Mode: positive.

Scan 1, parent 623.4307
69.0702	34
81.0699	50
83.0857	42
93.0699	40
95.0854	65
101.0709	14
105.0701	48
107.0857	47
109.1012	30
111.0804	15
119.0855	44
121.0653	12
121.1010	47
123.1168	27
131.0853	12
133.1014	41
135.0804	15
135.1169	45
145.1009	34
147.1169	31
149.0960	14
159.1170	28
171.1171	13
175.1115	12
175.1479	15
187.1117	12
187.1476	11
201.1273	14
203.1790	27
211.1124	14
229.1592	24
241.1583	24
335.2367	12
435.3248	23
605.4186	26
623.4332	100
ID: Composition C39H59O6+; not identified further. (p = 0.97). tR 323 s.

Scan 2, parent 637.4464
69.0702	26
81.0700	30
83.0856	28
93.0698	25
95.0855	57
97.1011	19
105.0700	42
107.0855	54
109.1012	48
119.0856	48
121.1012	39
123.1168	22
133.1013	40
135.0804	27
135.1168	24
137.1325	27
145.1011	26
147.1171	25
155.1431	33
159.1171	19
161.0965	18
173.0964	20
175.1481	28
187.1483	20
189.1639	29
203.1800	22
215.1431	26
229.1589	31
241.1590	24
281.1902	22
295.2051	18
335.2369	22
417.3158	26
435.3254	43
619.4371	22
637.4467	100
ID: Ion formula probably C40H61O6+. (p = 0.56). tR 332 s.

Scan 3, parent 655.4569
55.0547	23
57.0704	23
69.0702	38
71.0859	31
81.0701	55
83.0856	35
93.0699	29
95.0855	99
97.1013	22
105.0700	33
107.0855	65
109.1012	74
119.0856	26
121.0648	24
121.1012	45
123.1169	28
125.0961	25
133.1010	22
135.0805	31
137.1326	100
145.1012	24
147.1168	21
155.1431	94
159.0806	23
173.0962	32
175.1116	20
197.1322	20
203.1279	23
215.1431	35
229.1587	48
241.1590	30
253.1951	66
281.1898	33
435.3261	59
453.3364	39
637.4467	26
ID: Ion formula probably C40H63O7+. (p = 0.79). tR 332 s.

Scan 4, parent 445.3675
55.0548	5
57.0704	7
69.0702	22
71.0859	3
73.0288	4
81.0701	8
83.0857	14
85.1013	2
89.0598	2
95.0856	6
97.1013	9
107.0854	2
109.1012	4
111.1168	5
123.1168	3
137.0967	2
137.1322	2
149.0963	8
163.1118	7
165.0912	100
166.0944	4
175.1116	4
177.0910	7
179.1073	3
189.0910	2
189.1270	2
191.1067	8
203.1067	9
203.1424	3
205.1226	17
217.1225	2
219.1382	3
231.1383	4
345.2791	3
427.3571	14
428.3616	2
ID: Composition C29H49O3+; not identified further. Class: Prenol lipids. (p = 1.00). tR 331 s.

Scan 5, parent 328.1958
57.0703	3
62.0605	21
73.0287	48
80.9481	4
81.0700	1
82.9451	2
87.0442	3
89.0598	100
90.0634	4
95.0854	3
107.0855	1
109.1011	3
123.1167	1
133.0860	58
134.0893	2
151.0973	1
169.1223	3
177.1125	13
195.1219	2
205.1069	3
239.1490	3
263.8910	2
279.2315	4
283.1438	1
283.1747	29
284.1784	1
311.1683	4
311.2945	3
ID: Composition C13H30NO8+; not identified further. Class: Carboxylic acids and derivatives. (p = 0.99). tR 329 s.

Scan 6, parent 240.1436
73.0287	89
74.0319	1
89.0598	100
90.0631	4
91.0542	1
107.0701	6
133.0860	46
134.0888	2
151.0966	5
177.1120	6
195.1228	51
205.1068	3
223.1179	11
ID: Composition C9H22NO6+; not identified further. Class: Carboxylic acids and derivatives. (p = 1.00). tR 390 s.

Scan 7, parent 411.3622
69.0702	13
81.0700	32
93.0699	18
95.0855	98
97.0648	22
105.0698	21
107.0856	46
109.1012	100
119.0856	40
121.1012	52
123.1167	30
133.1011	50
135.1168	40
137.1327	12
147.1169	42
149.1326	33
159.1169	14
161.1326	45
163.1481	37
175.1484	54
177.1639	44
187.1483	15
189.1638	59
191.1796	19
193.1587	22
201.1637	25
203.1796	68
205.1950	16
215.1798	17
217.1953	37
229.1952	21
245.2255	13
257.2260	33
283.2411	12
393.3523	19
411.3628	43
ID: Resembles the [M+H-H2O]+ spectrum of Beta-Boswellic acid (CC1CCC2(C)CCC3(C)C(=CCC4C5(C)CCC(O)C(C)(C(=O)O)C5CCC43C)C2C1C, m/z 439.3571); the precursor differs by -CO. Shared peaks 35, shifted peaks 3. Ion formula C29H47O+. Treat the relationship as a lead only. tR 328 s.

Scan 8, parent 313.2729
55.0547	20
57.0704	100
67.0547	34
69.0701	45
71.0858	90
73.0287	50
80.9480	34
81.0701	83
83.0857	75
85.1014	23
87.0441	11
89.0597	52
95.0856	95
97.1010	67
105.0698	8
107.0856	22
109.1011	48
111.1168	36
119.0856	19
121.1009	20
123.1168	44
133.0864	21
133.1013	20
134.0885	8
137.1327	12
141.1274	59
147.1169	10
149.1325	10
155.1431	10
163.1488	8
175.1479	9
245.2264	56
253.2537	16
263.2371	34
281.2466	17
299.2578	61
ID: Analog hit: 9,10-Dihydroxystearic acid | CCCCCCCCC(O)C(O)CCCCCCCC(=O)O | [M+H-H2O]+ | delta +14.0157 | +CH2. (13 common, 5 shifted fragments) That gives C19H37O3+. The formula is firmer than the structure. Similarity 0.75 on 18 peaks. tR 334 s.

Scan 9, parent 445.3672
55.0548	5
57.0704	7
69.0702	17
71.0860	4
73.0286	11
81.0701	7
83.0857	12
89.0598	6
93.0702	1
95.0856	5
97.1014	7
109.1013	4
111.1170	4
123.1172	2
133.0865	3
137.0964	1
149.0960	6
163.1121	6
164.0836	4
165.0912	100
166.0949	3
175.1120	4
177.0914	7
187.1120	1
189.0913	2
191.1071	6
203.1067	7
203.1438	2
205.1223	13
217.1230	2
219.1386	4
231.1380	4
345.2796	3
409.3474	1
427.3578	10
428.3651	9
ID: Composition C29H49O3+; not identified further. Class: Prenol lipids. (p = 1.00). tR 355 s.

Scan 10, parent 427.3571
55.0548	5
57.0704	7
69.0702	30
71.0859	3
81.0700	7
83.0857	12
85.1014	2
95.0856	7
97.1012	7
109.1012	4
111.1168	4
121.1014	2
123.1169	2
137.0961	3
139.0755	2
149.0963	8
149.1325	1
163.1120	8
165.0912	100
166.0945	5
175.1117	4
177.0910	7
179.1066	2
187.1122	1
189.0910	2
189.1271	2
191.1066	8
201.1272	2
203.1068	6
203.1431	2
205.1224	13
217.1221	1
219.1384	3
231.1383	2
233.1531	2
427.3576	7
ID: Composition C29H47O2+; not identified further. Class: Prenol lipids. (p = 0.99). tR 331 s.

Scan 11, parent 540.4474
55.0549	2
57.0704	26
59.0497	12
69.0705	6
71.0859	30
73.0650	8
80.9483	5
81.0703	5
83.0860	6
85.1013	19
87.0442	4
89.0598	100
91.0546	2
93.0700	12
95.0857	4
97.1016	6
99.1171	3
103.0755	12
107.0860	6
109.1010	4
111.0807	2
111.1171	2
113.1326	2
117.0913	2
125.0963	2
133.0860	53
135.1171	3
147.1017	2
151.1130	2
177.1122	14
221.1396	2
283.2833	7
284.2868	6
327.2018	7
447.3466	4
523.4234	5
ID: Likely formula C28H58O8 ([M+NH4]+, ion C28H62NO8+). Class: Organooxygen compounds. (p = 0.96). tR 325 s.
Possible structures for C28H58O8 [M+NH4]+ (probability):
  CCCCCCCCCCCCCCOCCOCCOCCOCCOCCOCCOCCO 48%
  not listed 52%

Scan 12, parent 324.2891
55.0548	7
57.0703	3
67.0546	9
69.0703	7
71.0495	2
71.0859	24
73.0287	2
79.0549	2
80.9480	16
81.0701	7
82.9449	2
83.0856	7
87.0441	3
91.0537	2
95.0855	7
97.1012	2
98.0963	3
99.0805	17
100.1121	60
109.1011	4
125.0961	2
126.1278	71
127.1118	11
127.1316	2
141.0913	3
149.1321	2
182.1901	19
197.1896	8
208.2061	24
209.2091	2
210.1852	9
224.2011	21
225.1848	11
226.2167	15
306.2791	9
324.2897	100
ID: Composition C20H38NO2+; not identified further. (p = 1.00). tR 325 s.

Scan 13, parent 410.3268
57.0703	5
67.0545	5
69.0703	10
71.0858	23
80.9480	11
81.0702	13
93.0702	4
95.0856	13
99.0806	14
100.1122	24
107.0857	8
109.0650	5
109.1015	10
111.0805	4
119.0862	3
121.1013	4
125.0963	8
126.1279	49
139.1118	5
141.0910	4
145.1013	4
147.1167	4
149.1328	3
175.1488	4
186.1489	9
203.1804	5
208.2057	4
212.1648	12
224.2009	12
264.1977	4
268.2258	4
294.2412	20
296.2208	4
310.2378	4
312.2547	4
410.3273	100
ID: Composition C24H44NO4+; not identified further. (p = 0.97). tR 317 s.

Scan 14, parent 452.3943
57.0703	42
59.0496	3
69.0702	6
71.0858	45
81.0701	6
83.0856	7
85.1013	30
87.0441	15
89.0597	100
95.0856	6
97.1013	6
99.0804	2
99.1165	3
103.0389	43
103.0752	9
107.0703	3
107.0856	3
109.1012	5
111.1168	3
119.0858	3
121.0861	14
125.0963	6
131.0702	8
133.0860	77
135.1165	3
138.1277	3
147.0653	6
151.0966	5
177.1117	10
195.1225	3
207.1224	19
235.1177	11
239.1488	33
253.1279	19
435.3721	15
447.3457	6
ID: Likely formula C24H50O6 ([M+NH4]+, ion C24H54NO6+). (p = 0.93). tR 308 s.
Possible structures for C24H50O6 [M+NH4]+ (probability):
  CCCCCCCCCCCCCCOCCOCCOCCOCCOCCO 49%
  not listed 51%

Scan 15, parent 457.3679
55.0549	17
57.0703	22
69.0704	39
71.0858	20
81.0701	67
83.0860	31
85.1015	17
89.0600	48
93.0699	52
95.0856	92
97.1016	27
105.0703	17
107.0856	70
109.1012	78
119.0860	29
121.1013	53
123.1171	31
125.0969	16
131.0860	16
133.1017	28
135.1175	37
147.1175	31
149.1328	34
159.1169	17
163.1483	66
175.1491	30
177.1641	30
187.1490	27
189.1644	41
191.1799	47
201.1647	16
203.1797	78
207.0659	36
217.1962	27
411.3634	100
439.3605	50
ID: Likely formula C30H48O3 ([M+H]+, ion C30H49O3+). Class: Prenol lipids. (p = 0.93). tR 317 s.
Possible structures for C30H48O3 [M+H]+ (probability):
  Oleanolic acid, CC1(C)CCC2(C(=O)O)CCC3(C)C(=CCC4C5(C)CCC(O)C(C)(C)C5CCC43C)C2C1 30%
  Ursolic acid, CC1CCC2(C(=O)O)CCC3(C)C(=CCC4C5(C)CCC(O)C(C)(C)C5CCC43C)C2C1C 15%
  CC(C)=C1CCC2(C(=O)O)CCC3(C)C(CCC4C5(C)CCC(O)C(C)(C)C5CCC43C)C12 8%
  28-oxoallobetulin, CC1(C)CCC23CCC4(C)C(CCC5C6(C)CCC(O)C(C)(C)C6CCC54C)C2C1OC3=O 4%
  Maprounic acid, CC1(C)CCC2(C(=O)O)CC=C3C(C)(CCC4C3(C)CCC3C(C)(C)C(O)CCC43C)C2C1 3%
  not listed 40%

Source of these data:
Source given for the study: environmental samples
Mass spectrometer: Q Exactive
Preparation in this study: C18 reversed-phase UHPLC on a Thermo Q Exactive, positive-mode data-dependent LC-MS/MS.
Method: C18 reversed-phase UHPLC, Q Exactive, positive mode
Study: EMP 500 Metabolomics
Keywords: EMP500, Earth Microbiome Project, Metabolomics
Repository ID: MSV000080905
